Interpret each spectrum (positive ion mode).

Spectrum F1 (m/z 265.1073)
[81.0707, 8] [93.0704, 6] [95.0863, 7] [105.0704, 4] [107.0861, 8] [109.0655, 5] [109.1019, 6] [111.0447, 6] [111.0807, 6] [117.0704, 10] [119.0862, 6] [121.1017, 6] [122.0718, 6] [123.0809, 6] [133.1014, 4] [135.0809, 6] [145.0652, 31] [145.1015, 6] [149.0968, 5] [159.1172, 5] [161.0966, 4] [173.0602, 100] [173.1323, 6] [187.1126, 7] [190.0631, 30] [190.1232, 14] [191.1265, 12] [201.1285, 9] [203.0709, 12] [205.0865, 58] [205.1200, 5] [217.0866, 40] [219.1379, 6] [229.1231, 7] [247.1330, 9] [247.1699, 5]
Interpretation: The ion is C14H17O5+. Confidence 1.00. Eluted at 12.2 min.
Annotated peaks: m/z 81.0707 C6H9+ | m/z 93.0704 C7H9+ | m/z 95.0863 C7H11+ | m/z 105.0704 C8H9+ | m/z 107.0861 C8H11+ | m/z 109.0655 C7H9O+ | m/z 109.1019 C8H13+ | m/z 111.0447 C6H7O2+ | m/z 111.0807 C7H11O+ | m/z 117.0704 C9H9+ | m/z 119.0862 C9H11+ | m/z 121.1017 C9H13+ | m/z 123.0809 C8H11O+ | m/z 133.1014 C10H13+ | m/z 135.0809 C9H11O+ | m/z 145.0652 C10H9O+ | m/z 145.1015 C11H13+ | m/z 149.0968 C10H13O+ | m/z 159.1172 C12H15+ | m/z 161.0966 C11H13O+ | m/z 173.0602 C11H9O2+ | m/z 187.1126 C13H15O+ | m/z 190.0631 C11H10O3+• | m/z 203.0709 C12H11O3+ | m/z 205.0865 C12H13O3+ | m/z 217.0866 C13H13O3+

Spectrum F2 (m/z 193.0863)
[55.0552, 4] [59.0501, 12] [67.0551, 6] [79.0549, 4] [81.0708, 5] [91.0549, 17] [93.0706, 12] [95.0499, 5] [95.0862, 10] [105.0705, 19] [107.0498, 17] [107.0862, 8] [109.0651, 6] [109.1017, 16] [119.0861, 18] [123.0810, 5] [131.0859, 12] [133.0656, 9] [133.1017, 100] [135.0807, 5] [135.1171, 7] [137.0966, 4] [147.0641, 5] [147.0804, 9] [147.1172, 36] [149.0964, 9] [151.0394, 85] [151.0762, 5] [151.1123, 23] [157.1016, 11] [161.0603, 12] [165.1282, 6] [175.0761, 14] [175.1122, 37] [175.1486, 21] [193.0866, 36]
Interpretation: The ion is C11H13O3+. Confidence 1.00. Eluted at 12.3 min.
Annotated peaks: m/z 55.0552 C4H7+ | m/z 59.0501 C3H7O+ | m/z 67.0551 C5H7+ | m/z 79.0549 C6H7+ | m/z 81.0708 C6H9+ | m/z 91.0549 C7H7+ | m/z 93.0706 C7H9+ | m/z 95.0499 C6H7O+ | m/z 95.0862 C7H11+ | m/z 105.0705 C8H9+ | m/z 107.0498 C7H7O+ | m/z 107.0862 C8H11+ | m/z 109.0651 C7H9O+ | m/z 109.1017 C8H13+ | m/z 119.0861 C9H11+ | m/z 123.0810 C8H11O+ | m/z 131.0859 C10H11+ | m/z 133.0656 C9H9O+ | m/z 135.0807 C9H11O+ | m/z 137.0966 C9H13O+ | m/z 147.0804 C10H11O+ | m/z 149.0964 C10H13O+ | m/z 151.0394 C8H7O3+ | m/z 151.0762 C9H11O2+ | m/z 161.0603 C10H9O2+ | m/z 175.0761 C11H11O2+ | m/z 193.0866 C11H13O3+ precursor

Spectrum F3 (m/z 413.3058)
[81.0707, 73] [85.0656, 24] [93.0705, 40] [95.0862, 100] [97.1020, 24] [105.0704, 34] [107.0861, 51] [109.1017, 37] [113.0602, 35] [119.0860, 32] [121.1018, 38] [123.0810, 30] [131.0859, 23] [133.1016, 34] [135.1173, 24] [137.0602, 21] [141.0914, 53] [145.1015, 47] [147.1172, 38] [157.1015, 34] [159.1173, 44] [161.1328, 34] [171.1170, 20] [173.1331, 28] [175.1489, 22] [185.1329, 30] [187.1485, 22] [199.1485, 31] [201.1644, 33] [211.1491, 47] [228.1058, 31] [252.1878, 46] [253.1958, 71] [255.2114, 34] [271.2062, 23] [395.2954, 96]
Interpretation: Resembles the [M+H-H2O]+ spectrum of 9-acetyl-17-hydroxy-10,14-dimethyl-20-oxahexacyclo[11.9.0.0<2,10>.0<4,9>.0<14, 19>.0<19,21>]docosane (CC(=O)C12CCCCC1CC1C3CC4OC45CC(O)CCC5(C)C3CCC12C, m/z 369.2788); the precursor differs by +C2H4O. Ion formula C27H41O3+. Treat the relationship as a lead only. Eluted at 12.3 min.
Annotated peaks: m/z 81.0707 C6H9+ | m/z 93.0705 C7H9+ | m/z 95.0862 C7H11+ | m/z 105.0704 C8H9+ | m/z 107.0861 C8H11+ | m/z 109.1017 C8H13+ | m/z 119.0860 C9H11+ | m/z 121.1018 C9H13+ | m/z 123.0810 C8H11O+ | m/z 131.0859 C10H11+ | m/z 133.1016 C10H13+ | m/z 135.1173 C10H15+ | m/z 145.1015 C11H13+ | m/z 147.1172 C11H15+ | m/z 157.1015 C12H13+ | m/z 159.1173 C12H15+ | m/z 161.1328 C12H17+ | m/z 171.1170 C13H15+ | m/z 173.1331 C13H17+ | m/z 175.1489 C13H19+ | m/z 185.1329 C14H17+ | m/z 187.1485 C14H19+ | m/z 199.1485 C15H19+ | m/z 201.1644 C15H21+ | m/z 211.1491 C16H19+ | m/z 271.2062 C19H27O+ | m/z 395.2954 C27H39O2+

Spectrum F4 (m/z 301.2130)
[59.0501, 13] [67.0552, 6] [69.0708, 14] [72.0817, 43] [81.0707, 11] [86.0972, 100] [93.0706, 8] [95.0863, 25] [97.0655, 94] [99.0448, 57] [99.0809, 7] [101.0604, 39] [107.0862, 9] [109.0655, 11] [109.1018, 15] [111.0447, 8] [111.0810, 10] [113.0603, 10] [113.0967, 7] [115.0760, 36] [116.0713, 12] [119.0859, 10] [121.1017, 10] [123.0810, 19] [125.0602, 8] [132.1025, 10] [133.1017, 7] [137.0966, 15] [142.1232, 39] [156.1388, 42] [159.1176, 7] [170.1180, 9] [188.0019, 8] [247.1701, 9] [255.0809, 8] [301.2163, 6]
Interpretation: Ion C15H29N2O4+, likely [M+H]+ of C15H28N2O4; structure open. Confidence 0.99. Eluted at 12.3 min.
Structure candidates for C15H28N2O4 [M+H]+, most likely first: CCCC(=O)NC(C(=O)NC(C(=O)O)C(C)C)C(C)CC (0.05) | CCCC(=O)NC(C(=O)NC(C(=O)O)C(C)CC)C(C)C (0.05) | other (0.90)
Annotated peaks: m/z 59.0501 C3H7O+ | m/z 67.0552 C5H7+ | m/z 69.0708 C5H9+ | m/z 72.0817 C4H10N+ | m/z 81.0707 C6H9+ | m/z 86.0972 C5H12N+ | m/z 93.0706 C7H9+ | m/z 95.0863 C7H11+ | m/z 97.0655 C6H9O+ | m/z 99.0448 C5H7O2+ | m/z 99.0809 C6H11O+ | m/z 101.0604 C5H9O2+ | m/z 107.0862 C8H11+ | m/z 109.0655 C7H9O+ | m/z 109.1018 C8H13+ | m/z 111.0447 C6H7O2+ | m/z 111.0810 C7H11O+ | m/z 113.0603 C6H9O2+ | m/z 113.0967 C7H13O+ | m/z 115.0760 C6H11O2+ | m/z 116.0713 C5H10NO2+ | m/z 119.0859 C9H11+ | m/z 121.1017 C9H13+ | m/z 123.0810 C8H11O+ | m/z 125.0602 C7H9O2+ | m/z 132.1025 C6H14NO2+ | m/z 133.1017 C10H13+ | m/z 137.0966 C9H13O+ | m/z 142.1232 C8H16NO+ | m/z 156.1388 C9H18NO+ | m/z 159.1176 C12H15+ | m/z 170.1180 C9H16NO2+ | m/z 301.2163 C15H29N2O4+ precursor

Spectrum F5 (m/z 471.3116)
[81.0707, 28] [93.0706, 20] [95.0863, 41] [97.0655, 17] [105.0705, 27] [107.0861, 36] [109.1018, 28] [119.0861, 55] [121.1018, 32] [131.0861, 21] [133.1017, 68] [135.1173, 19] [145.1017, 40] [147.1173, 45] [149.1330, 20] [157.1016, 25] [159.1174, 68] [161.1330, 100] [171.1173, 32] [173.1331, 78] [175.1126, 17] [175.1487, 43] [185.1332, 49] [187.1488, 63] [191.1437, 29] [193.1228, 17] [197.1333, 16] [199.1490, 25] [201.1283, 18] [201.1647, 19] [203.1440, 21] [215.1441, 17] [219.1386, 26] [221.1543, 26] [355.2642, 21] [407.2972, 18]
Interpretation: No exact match. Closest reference: Arjungenin, CC1(C)CCC2(C(=O)O)CCC3(C)C(=CCC4C5(C)CC(O)C(O)C(C)(CO)C5CCC43C)C2C1O ([M+H-H2O]+ 487.3418), shifted by -16.0313 (-CH4). That gives C29H43O5+. The formula is firmer than the structure. Eluted at 12.3 min.
Annotated peaks: m/z 93.0706 C7H9+ | m/z 95.0863 C7H11+ | m/z 105.0705 C8H9+ | m/z 107.0861 C8H11+ | m/z 109.1018 C8H13+ | m/z 119.0861 C9H11+ | m/z 121.1018 C9H13+ | m/z 131.0861 C10H11+ | m/z 133.1017 C10H13+ | m/z 135.1173 C10H15+ | m/z 145.1017 C11H13+ | m/z 147.1173 C11H15+ | m/z 157.1016 C12H13+ | m/z 159.1174 C12H15+ | m/z 161.1330 C12H17+ | m/z 171.1173 C13H15+ | m/z 173.1331 C13H17+ | m/z 175.1126 C12H15O+ | m/z 175.1487 C13H19+ | m/z 185.1332 C14H17+ | m/z 187.1488 C14H19+ | m/z 191.1437 C13H19O+ | m/z 197.1333 C15H17+ | m/z 199.1490 C15H19+ | m/z 201.1283 C14H17O+ | m/z 201.1647 C15H21+ | m/z 219.1386 C14H19O2+ | m/z 221.1543 C14H21O2+

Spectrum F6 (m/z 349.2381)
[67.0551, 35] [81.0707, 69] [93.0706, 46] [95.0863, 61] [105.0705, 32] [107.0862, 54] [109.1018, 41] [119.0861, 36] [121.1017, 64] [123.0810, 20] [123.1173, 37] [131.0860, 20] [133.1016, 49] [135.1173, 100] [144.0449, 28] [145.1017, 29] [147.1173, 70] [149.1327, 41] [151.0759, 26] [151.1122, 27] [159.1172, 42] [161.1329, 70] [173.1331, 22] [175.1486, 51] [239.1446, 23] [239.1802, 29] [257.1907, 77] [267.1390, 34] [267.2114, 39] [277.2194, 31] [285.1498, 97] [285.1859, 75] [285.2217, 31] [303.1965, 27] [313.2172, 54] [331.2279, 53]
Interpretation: The ion is C21H33O4+. Confidence 1.00. Eluted at 12.3 min.
Annotated peaks: m/z 67.0551 C5H7+ | m/z 81.0707 C6H9+ | m/z 93.0706 C7H9+ | m/z 95.0863 C7H11+ | m/z 105.0705 C8H9+ | m/z 107.0862 C8H11+ | m/z 109.1018 C8H13+ | m/z 119.0861 C9H11+ | m/z 121.1017 C9H13+ | m/z 123.0810 C8H11O+ | m/z 123.1173 C9H15+ | m/z 131.0860 C10H11+ | m/z 133.1016 C10H13+ | m/z 135.1173 C10H15+ | m/z 145.1017 C11H13+ | m/z 147.1173 C11H15+ | m/z 149.1327 C11H17+ | m/z 151.0759 C9H11O2+ | m/z 151.1122 C10H15O+ | m/z 159.1172 C12H15+ | m/z 161.1329 C12H17+ | m/z 173.1331 C13H17+ | m/z 175.1486 C13H19+ | m/z 239.1802 C18H23+ | m/z 257.1907 C18H25O+ | m/z 267.2114 C20H27+ | m/z 285.1859 C19H25O2+ | m/z 285.2217 C20H29O+ | m/z 303.1965 C19H27O3+ | m/z 313.2172 C21H29O2+ | m/z 331.2279 C21H31O3+

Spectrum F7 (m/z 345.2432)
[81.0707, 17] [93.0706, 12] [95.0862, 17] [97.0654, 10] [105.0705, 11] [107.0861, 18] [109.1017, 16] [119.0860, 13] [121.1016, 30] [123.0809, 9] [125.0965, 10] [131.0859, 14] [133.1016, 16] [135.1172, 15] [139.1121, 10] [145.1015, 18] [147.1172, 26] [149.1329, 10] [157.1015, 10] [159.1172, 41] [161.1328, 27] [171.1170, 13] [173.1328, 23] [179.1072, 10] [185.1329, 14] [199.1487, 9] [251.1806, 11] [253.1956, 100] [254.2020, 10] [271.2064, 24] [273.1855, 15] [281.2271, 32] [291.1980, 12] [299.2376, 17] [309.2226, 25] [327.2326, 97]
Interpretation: The ion is C22H33O3+. Confidence 1.00. Eluted at 12.3 min.
Structure candidates, most likely first: Dinorhyocholic acid, CC(C(=O)O)C1CCC2C3C(O)C(O)C4CC(O)CCC4(C)C3CCC12C as [M+H-2H2O]+ (0.17) | CC1C(=O)OC2CC3C4CCC5CC6OC6CC5(C)C4CCC3(C)C21 as [M+H]+ (0.09) | CC1C(=O)OC2CC3C4CCC5CC(O)C(O)CC5(C)C4CCC3(C)C21 as [M+H-H2O]+ (0.07) | CC(C(=O)O)C1CCC2C3CC(=O)C45CC4CCC5(C)C3CCC12C as [M+H]+ (0.04) | CC1C(=O)OC2CC3C4CCC5CC(=O)CCC5(C)C4CCC3(C)C21 as [M+H]+ (0.04) | other (0.59)
Annotated peaks: m/z 81.0707 C6H9+ | m/z 93.0706 C7H9+ | m/z 95.0862 C7H11+ | m/z 97.0654 C6H9O+ | m/z 105.0705 C8H9+ | m/z 107.0861 C8H11+ | m/z 109.1017 C8H13+ | m/z 119.0860 C9H11+ | m/z 121.1016 C9H13+ | m/z 123.0809 C8H11O+ | m/z 125.0965 C8H13O+ | m/z 131.0859 C10H11+ | m/z 133.1016 C10H13+ | m/z 135.1172 C10H15+ | m/z 139.1121 C9H15O+ | m/z 145.1015 C11H13+ | m/z 147.1172 C11H15+ | m/z 149.1329 C11H17+ | m/z 157.1015 C12H13+ | m/z 159.1172 C12H15+ | m/z 161.1328 C12H17+ | m/z 171.1170 C13H15+ | m/z 173.1328 C13H17+ | m/z 179.1072 C11H15O2+ | m/z 185.1329 C14H17+ | m/z 199.1487 C15H19+ | m/z 251.1806 C19H23+ | m/z 253.1956 C19H25+ | m/z 271.2064 C19H27O+ | m/z 273.1855 C18H25O2+ | m/z 281.2271 C21H29+ | m/z 291.1980 C18H27O3+ | m/z 299.2376 C21H31O+ | m/z 309.2226 C22H29O+ | m/z 327.2326 C22H31O2+

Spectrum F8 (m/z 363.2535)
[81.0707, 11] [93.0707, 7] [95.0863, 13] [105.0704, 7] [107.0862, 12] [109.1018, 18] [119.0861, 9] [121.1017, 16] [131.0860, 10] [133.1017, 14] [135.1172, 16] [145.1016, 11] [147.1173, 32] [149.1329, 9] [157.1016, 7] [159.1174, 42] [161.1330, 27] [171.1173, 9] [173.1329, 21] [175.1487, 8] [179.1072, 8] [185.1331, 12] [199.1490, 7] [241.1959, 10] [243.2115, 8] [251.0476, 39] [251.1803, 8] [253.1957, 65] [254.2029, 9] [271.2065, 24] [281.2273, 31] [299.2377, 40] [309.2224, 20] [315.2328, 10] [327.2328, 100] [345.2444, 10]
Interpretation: Ion C22H35O4+, likely [M+H]+ of C22H34O4; structure open. Confidence 0.84. Eluted at 12.3 min.
Structure candidates, most likely first: Dinorhyocholic acid, CC(C(=O)O)C1CCC2C3C(O)C(O)C4CC(O)CCC4(C)C3CCC12C as [M+H-H2O]+ (0.12) | CC1C(=O)OC2CC3C4CCC5CC(O)C(O)CC5(C)C4CCC3(C)C21 as [M+H]+ (0.09) | CC(C(=O)O)C1CCC2C3CCC4CC(O)CCC4(C)C3C(=O)CC12C as [M+H]+ (0.08) | Dinoravicholic acid, CC(C(=O)O)C1C(O)CC2C3C(O)CC4CC(O)CCC4(C)C3CCC21C as [M+H-H2O]+ (0.07) | other (0.64)
Annotated peaks: m/z 81.0707 C6H9+ | m/z 93.0707 C7H9+ | m/z 95.0863 C7H11+ | m/z 105.0704 C8H9+ | m/z 107.0862 C8H11+ | m/z 109.1018 C8H13+ | m/z 119.0861 C9H11+ | m/z 121.1017 C9H13+ | m/z 131.0860 C10H11+ | m/z 133.1017 C10H13+ | m/z 135.1172 C10H15+ | m/z 145.1016 C11H13+ | m/z 147.1173 C11H15+ | m/z 149.1329 C11H17+ | m/z 157.1016 C12H13+ | m/z 159.1174 C12H15+ | m/z 161.1330 C12H17+ | m/z 171.1173 C13H15+ | m/z 173.1329 C13H17+ | m/z 175.1487 C13H19+ | m/z 179.1072 C11H15O2+ | m/z 185.1331 C14H17+ | m/z 199.1490 C15H19+ | m/z 241.1959 C18H25+ | m/z 243.2115 C18H27+ | m/z 251.1803 C19H23+ | m/z 253.1957 C19H25+ | m/z 271.2065 C19H27O+ | m/z 281.2273 C21H29+ | m/z 299.2377 C21H31O+ | m/z 309.2224 C22H29O+ | m/z 315.2328 C21H31O2+ | m/z 327.2328 C22H31O2+ | m/z 345.2444 C22H33O3+

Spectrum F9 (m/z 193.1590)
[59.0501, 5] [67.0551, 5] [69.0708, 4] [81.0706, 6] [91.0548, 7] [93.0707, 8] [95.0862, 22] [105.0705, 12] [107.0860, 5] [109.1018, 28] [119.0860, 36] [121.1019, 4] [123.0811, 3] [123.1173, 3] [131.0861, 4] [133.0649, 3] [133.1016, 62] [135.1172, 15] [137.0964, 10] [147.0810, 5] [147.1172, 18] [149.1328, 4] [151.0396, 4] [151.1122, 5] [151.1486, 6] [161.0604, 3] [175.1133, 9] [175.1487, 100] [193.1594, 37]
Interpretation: Level 3: related to the [M+H]+ ion of b-Caryophyllene oxide, C=C1CCC2OC2(C)CCC2C1CC2(C)C, with -C2H4 (-28.0313 Da). That gives C13H20O ([M+H]+). The formula is firmer than the structure. Eluted at 12.3 min.
Annotated peaks: m/z 67.0551 C5H7+ | m/z 69.0708 C5H9+ | m/z 81.0706 C6H9+ | m/z 91.0548 C7H7+ | m/z 93.0707 C7H9+ | m/z 95.0862 C7H11+ | m/z 105.0705 C8H9+ | m/z 107.0860 C8H11+ | m/z 109.1018 C8H13+ | m/z 119.0860 C9H11+ | m/z 121.1019 C9H13+ | m/z 123.0811 C8H11O+ | m/z 123.1173 C9H15+ | m/z 131.0861 C10H11+ | m/z 133.1016 C10H13+ | m/z 135.1172 C10H15+ | m/z 137.0964 C9H13O+ | m/z 147.1172 C11H15+ | m/z 149.1328 C11H17+ | m/z 151.1122 C10H15O+ | m/z 175.1487 C13H19+ | m/z 193.1594 C13H21O+ precursor

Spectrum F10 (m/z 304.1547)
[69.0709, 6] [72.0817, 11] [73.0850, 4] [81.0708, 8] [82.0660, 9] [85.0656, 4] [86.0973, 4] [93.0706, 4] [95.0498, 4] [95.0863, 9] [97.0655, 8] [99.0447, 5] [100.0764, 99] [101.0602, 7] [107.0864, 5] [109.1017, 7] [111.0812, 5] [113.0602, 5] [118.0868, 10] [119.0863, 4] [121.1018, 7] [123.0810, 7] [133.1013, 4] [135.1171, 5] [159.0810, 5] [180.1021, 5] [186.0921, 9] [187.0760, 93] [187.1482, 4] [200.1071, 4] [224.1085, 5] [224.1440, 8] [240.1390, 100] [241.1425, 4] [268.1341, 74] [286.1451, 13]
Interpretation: The ion is C17H22NO4+. Confidence 1.00. Eluted at 12.4 min.
Annotated peaks: m/z 69.0709 C5H9+ | m/z 72.0817 C4H10N+ | m/z 81.0708 C6H9+ | m/z 82.0660 C5H8N+ | m/z 86.0973 C5H12N+ | m/z 95.0498 C6H7O+ | m/z 95.0863 C7H11+ | m/z 97.0655 C6H9O+ | m/z 99.0447 C5H7O2+ | m/z 100.0764 C5H10NO+ | m/z 101.0602 C5H9O2+ | m/z 107.0864 C8H11+ | m/z 109.1017 C8H13+ | m/z 111.0812 C7H11O+ | m/z 113.0602 C6H9O2+ | m/z 118.0868 C5H12NO2+ | m/z 121.1018 C9H13+ | m/z 123.0810 C8H11O+ | m/z 135.1171 C10H15+ | m/z 159.0810 C11H11O+ | m/z 180.1021 C10H14NO2+ | m/z 186.0921 C12H12NO+ | m/z 187.0760 C12H11O2+ | m/z 187.1482 C14H19+ | m/z 224.1085 C15H14NO+ | m/z 224.1440 C16H18N+ | m/z 240.1390 C16H18NO+ | m/z 268.1341 C17H18NO2+ | m/z 286.1451 C17H20NO3+

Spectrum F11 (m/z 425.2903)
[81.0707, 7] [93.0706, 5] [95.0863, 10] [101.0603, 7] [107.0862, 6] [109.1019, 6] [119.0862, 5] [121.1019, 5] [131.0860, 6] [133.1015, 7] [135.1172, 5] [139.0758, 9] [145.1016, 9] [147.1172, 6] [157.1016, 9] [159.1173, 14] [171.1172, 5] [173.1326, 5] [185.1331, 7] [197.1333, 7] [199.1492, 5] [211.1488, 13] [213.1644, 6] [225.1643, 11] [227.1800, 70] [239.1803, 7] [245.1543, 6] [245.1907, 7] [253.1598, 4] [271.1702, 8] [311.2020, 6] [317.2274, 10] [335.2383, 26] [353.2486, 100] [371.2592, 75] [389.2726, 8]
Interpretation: Ion C24H41O6+, likely [M+H]+ of C24H40O6; structure open. Likely class: Steroids and steroid derivatives. Confidence 0.96. Eluted at 12.4 min.
Structure candidates for C24H40O6 [M+H]+, most likely first: CC(CCC(=O)O)C1CCC2C3C(O)C(O)C4CC(O)CCC4(C)C3CC(O)C12C (0.17) | CC(CCC(=O)O)C1(O)CCC2C3C(O)CC4CC(O)CCC4(C)C3CC(O)C21C (0.12) | CC(CCC(=O)O)C1C(O)CC2C3C(O)CC4CC(O)CCC4(C)C3CC(O)C21C (0.08) | 1beta-Hydroxycholic acid, CC(CCC(=O)O)C1CCC2C3C(O)CC4CC(O)CC(O)C4(C)C3CC(O)C12C (0.08) | other (0.55)
Annotated peaks: m/z 81.0707 C6H9+ | m/z 93.0706 C7H9+ | m/z 95.0863 C7H11+ | m/z 101.0603 C5H9O2+ | m/z 107.0862 C8H11+ | m/z 109.1019 C8H13+ | m/z 119.0862 C9H11+ | m/z 121.1019 C9H13+ | m/z 131.0860 C10H11+ | m/z 133.1015 C10H13+ | m/z 135.1172 C10H15+ | m/z 139.0758 C8H11O2+ | m/z 145.1016 C11H13+ | m/z 147.1172 C11H15+ | m/z 157.1016 C12H13+ | m/z 159.1173 C12H15+ | m/z 171.1172 C13H15+ | m/z 173.1326 C13H17+ | m/z 185.1331 C14H17+ | m/z 197.1333 C15H17+ | m/z 199.1492 C15H19+ | m/z 211.1488 C16H19+ | m/z 213.1644 C16H21+ | m/z 225.1643 C17H21+ | m/z 227.1800 C17H23+ | m/z 245.1907 C17H25O+ | m/z 311.2020 C21H27O2+ | m/z 335.2383 C24H31O+ | m/z 353.2486 C24H33O2+ | m/z 371.2592 C24H35O3+ | m/z 389.2726 C24H37O4+

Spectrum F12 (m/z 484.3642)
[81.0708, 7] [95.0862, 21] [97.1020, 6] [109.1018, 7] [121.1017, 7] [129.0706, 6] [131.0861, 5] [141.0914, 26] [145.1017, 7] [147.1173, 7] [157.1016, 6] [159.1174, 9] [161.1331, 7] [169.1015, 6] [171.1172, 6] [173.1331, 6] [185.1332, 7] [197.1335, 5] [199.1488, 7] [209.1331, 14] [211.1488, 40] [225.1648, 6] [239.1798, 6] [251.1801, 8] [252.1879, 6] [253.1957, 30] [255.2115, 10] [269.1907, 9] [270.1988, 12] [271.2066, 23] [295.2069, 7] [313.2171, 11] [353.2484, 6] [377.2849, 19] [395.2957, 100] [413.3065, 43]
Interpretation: Ion C27H50NO6+, likely [M+NH4]+ of C27H46O6; structure open. Confidence 0.98. Eluted at 12.4 min.
Structure candidates for C27H46O6 [M+NH4]+, most likely first: CC(CCCC(C)C1C(O)CC2C3C(O)CC4CC(O)CCC4(C)C3CC(O)C21C)C(=O)O (0.18) | CC(CCCC(C)C1CCC2C3C(O)CC4CC(O)C(O)CC4(C)C3CC(O)C12C)C(=O)O (0.08) | CC(CCCC(C)C1CCC2C3C(O)C(O)C4CC(O)CCC4(C)C3CC(O)C12C)C(=O)O (0.04) | CC(CCC(O)C(C)C1CCC2C3C(O)CC4CC(O)CCC4(C)C3CC(O)C12C)C(=O)O (0.03) | other (0.67)
Annotated peaks: m/z 81.0708 C6H9+ | m/z 95.0862 C7H11+ | m/z 97.1020 C7H13+ | m/z 109.1018 C8H13+ | m/z 121.1017 C9H13+ | m/z 129.0706 C10H9+ | m/z 131.0861 C10H11+ | m/z 141.0914 C8H13O2+ | m/z 145.1017 C11H13+ | m/z 147.1173 C11H15+ | m/z 157.1016 C12H13+ | m/z 159.1174 C12H15+ | m/z 161.1331 C12H17+ | m/z 169.1015 C13H13+ | m/z 171.1172 C13H15+ | m/z 173.1331 C13H17+ | m/z 185.1332 C14H17+ | m/z 197.1335 C15H17+ | m/z 199.1488 C15H19+ | m/z 209.1331 C16H17+ | m/z 211.1488 C16H19+ | m/z 225.1648 C17H21+ | m/z 239.1798 C18H23+ | m/z 251.1801 C19H23+ | m/z 253.1957 C19H25+ | m/z 255.2115 C19H27+ | m/z 353.2484 C24H33O2+ | m/z 395.2957 C27H39O2+ | m/z 413.3065 C27H41O3+

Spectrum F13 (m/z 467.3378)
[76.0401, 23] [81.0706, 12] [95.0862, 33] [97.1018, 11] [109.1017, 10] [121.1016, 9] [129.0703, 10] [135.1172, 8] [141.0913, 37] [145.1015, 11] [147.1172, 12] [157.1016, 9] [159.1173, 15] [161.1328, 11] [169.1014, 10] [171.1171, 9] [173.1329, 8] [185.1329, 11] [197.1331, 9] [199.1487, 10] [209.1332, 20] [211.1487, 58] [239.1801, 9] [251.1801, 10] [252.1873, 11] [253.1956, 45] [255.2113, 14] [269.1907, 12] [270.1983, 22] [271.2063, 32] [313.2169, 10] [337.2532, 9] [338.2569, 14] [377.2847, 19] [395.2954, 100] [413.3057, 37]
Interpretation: Ion C27H47O6+, likely [M+H]+ of C27H46O6; structure open. Confidence 0.93. Eluted at 12.4 min.
Structure candidates for C27H46O6 [M+H]+, most likely first: CC(CCCC(C)C1C(O)CC2C3C(O)CC4CC(O)CCC4(C)C3CC(O)C21C)C(=O)O (0.12) | CC(CCC(O)C(C)C1C(O)CC2C3C(O)CC4CC(O)CCC4(C)C3CCC21C)C(=O)O (0.07) | CC(CCC(O)C(C)C1CCC2C3C(O)CC4CC(O)CCC4(C)C3CC(O)C12C)C(=O)O (0.04) | other (0.77)
Annotated peaks: m/z 81.0706 C6H9+ | m/z 95.0862 C7H11+ | m/z 97.1018 C7H13+ | m/z 109.1017 C8H13+ | m/z 121.1016 C9H13+ | m/z 129.0703 C10H9+ | m/z 135.1172 C10H15+ | m/z 141.0913 C8H13O2+ | m/z 145.1015 C11H13+ | m/z 147.1172 C11H15+ | m/z 157.1016 C12H13+ | m/z 159.1173 C12H15+ | m/z 161.1328 C12H17+ | m/z 169.1014 C13H13+ | m/z 171.1171 C13H15+ | m/z 173.1329 C13H17+ | m/z 185.1329 C14H17+ | m/z 197.1331 C15H17+ | m/z 199.1487 C15H19+ | m/z 209.1332 C16H17+ | m/z 211.1487 C16H19+ | m/z 239.1801 C18H23+ | m/z 251.1801 C19H23+ | m/z 252.1873 C19H24+• | m/z 253.1956 C19H25+ | m/z 255.2113 C19H27+ | m/z 337.2532 C24H33O+ | m/z 377.2847 C27H37O+ | m/z 395.2954 C27H39O2+ | m/z 413.3057 C27H41O3+

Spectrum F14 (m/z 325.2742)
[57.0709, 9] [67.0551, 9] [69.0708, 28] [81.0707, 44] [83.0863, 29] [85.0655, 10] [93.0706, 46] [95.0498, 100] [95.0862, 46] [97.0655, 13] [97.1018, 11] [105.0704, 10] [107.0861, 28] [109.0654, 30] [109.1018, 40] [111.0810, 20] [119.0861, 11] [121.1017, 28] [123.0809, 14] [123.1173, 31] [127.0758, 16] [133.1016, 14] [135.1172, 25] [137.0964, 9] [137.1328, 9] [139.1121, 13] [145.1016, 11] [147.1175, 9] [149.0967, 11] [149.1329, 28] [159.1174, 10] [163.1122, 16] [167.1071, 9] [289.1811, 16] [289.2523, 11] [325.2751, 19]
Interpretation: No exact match. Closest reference: FA 20:2 ([M+H]+ 309.2788), shifted by +15.9949 (+O). Likely C20H36O3, observed as [M+H]+. Treat the relationship as a lead only. Eluted at 12.5 min.
Annotated peaks: m/z 67.0551 C5H7+ | m/z 81.0707 C6H9+ | m/z 83.0863 C6H11+ | m/z 85.0655 C5H9O+ | m/z 93.0706 C7H9+ | m/z 95.0498 C6H7O+ | m/z 95.0862 C7H11+ | m/z 97.0655 C6H9O+ | m/z 97.1018 C7H13+ | m/z 105.0704 C8H9+ | m/z 107.0861 C8H11+ | m/z 109.0654 C7H9O+ | m/z 109.1018 C8H13+ | m/z 111.0810 C7H11O+ | m/z 119.0861 C9H11+ | m/z 121.1017 C9H13+ | m/z 123.0809 C8H11O+ | m/z 123.1173 C9H15+ | m/z 127.0758 C7H11O2+ | m/z 133.1016 C10H13+ | m/z 135.1172 C10H15+ | m/z 137.0964 C9H13O+ | m/z 137.1328 C10H17+ | m/z 139.1121 C9H15O+ | m/z 147.1175 C11H15+ | m/z 149.0967 C10H13O+ | m/z 149.1329 C11H17+ | m/z 163.1122 C11H15O+ | m/z 167.1071 C10H15O2+ | m/z 325.2751 C20H37O3+ precursor

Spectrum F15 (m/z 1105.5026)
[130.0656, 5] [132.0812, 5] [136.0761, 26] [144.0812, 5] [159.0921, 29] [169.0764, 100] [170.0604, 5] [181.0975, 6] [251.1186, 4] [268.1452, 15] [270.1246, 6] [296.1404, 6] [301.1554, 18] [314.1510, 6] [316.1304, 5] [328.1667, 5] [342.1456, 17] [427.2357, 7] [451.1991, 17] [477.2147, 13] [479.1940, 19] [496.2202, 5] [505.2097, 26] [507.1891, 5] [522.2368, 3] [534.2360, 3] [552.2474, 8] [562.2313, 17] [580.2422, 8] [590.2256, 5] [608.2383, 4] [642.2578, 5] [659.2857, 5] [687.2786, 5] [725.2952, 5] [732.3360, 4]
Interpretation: Level 4: C56H68N10O14 | [M+H]+. Eluted at 12.5 min.
Annotated peaks: m/z 130.0656 C9H8N+ | m/z 132.0812 C9H10N+ | m/z 136.0761 C8H10NO+ | m/z 144.0812 C10H10N+ | m/z 159.0921 C10H11N2+ | m/z 169.0764 C11H9N2+ | m/z 170.0604 C11H8NO+ | m/z 181.0975 C9H13N2O2+ | m/z 268.1452 C16H18N3O+ | m/z 270.1246 C15H16N3O2+ | m/z 296.1404 C17H18N3O2+ | m/z 301.1554 C17H21N2O3+ | m/z 314.1510 C17H20N3O3+ | m/z 316.1304 C16H18N3O4+ | m/z 328.1667 C18H22N3O3+

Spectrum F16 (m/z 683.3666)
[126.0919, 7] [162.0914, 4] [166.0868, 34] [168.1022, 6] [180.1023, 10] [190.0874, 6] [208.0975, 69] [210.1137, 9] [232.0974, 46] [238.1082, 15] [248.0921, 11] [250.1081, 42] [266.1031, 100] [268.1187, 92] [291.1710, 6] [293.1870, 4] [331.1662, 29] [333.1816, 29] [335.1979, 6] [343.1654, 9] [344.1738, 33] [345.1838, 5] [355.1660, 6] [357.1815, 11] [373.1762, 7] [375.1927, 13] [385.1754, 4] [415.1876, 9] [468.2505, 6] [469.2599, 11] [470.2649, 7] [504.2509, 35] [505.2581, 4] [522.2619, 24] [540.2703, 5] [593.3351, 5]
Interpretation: No confident match or formula. Eluted at 12.5 min.

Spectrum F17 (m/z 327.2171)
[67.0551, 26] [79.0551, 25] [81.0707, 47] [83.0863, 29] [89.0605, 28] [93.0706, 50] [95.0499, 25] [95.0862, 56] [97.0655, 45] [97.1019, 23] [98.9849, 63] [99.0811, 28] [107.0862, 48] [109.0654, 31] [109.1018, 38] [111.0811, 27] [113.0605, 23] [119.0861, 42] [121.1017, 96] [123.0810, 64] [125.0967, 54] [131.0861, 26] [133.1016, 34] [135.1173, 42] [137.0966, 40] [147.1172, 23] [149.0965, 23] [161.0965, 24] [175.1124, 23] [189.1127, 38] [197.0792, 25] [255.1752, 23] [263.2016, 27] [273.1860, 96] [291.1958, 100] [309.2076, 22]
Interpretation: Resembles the [M+H-2H2O]+ spectrum of FA 18:2;O3 (m/z 293.2111); the precursor differs by +H2O2. That gives C18H31O5+. The formula is firmer than the structure. Eluted at 12.5 min.
Annotated peaks: m/z 67.0551 C5H7+ | m/z 79.0551 C6H7+ | m/z 81.0707 C6H9+ | m/z 83.0863 C6H11+ | m/z 93.0706 C7H9+ | m/z 95.0499 C6H7O+ | m/z 95.0862 C7H11+ | m/z 97.0655 C6H9O+ | m/z 97.1019 C7H13+ | m/z 107.0862 C8H11+ | m/z 109.0654 C7H9O+ | m/z 109.1018 C8H13+ | m/z 113.0605 C6H9O2+ | m/z 119.0861 C9H11+ | m/z 121.1017 C9H13+ | m/z 123.0810 C8H11O+ | m/z 125.0967 C8H13O+ | m/z 131.0861 C10H11+ | m/z 133.1016 C10H13+ | m/z 135.1173 C10H15+ | m/z 137.0966 C9H13O+ | m/z 147.1172 C11H15+ | m/z 149.0965 C10H13O+ | m/z 189.1127 C9H17O4+ | m/z 263.2016 C17H27O2+ | m/z 273.1860 C18H25O2+ | m/z 291.1958 C18H27O3+ | m/z 309.2076 C18H29O4+

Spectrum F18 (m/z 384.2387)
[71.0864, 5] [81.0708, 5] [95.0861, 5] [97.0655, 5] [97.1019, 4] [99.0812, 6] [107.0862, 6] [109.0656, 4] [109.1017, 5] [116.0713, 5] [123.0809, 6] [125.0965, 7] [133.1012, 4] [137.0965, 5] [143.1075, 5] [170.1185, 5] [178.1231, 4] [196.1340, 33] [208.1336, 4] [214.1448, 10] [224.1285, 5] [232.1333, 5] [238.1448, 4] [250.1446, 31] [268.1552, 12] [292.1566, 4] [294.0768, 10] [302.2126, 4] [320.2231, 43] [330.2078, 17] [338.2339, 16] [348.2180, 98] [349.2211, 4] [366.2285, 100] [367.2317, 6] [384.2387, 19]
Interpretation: The ion is C20H34NO6+. Confidence 1.00. Eluted at 12.5 min.
Annotated peaks: m/z 71.0864 C5H11+ | m/z 81.0708 C6H9+ | m/z 95.0861 C7H11+ | m/z 97.0655 C6H9O+ | m/z 99.0812 C6H11O+ | m/z 107.0862 C8H11+ | m/z 109.0656 C7H9O+ | m/z 109.1017 C8H13+ | m/z 116.0713 C5H10NO2+ | m/z 123.0809 C8H11O+ | m/z 125.0965 C8H13O+ | m/z 133.1012 C10H13+ | m/z 137.0965 C9H13O+ | m/z 143.1075 C8H15O2+ | m/z 170.1185 C9H16NO2+ | m/z 178.1231 C11H16NO+ | m/z 196.1340 C11H18NO2+ | m/z 208.1336 C12H18NO2+ | m/z 214.1448 C11H20NO3+ | m/z 224.1285 C12H18NO3+ | m/z 238.1448 C13H20NO3+ | m/z 250.1446 C14H20NO3+ | m/z 268.1552 C14H22NO4+ | m/z 302.2126 C19H28NO2+ | m/z 320.2231 C19H30NO3+ | m/z 330.2078 C20H28NO3+ | m/z 338.2339 C19H32NO4+ | m/z 348.2180 C20H30NO4+ | m/z 366.2285 C20H32NO5+ | m/z 384.2387 C20H34NO6+ precursor

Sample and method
Source: Mus musculus
MS platform: Q-Exactive
Preparation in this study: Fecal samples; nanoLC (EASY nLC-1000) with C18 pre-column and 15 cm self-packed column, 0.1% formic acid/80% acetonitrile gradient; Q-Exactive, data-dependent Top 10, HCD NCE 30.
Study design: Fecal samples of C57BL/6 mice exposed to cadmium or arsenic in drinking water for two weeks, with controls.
Strain: C57BL/6
Method: nanoLC Q-Exactive positive DDA
Material: feces
Time: 2 weeks exposure
Medium: drinking water
Title: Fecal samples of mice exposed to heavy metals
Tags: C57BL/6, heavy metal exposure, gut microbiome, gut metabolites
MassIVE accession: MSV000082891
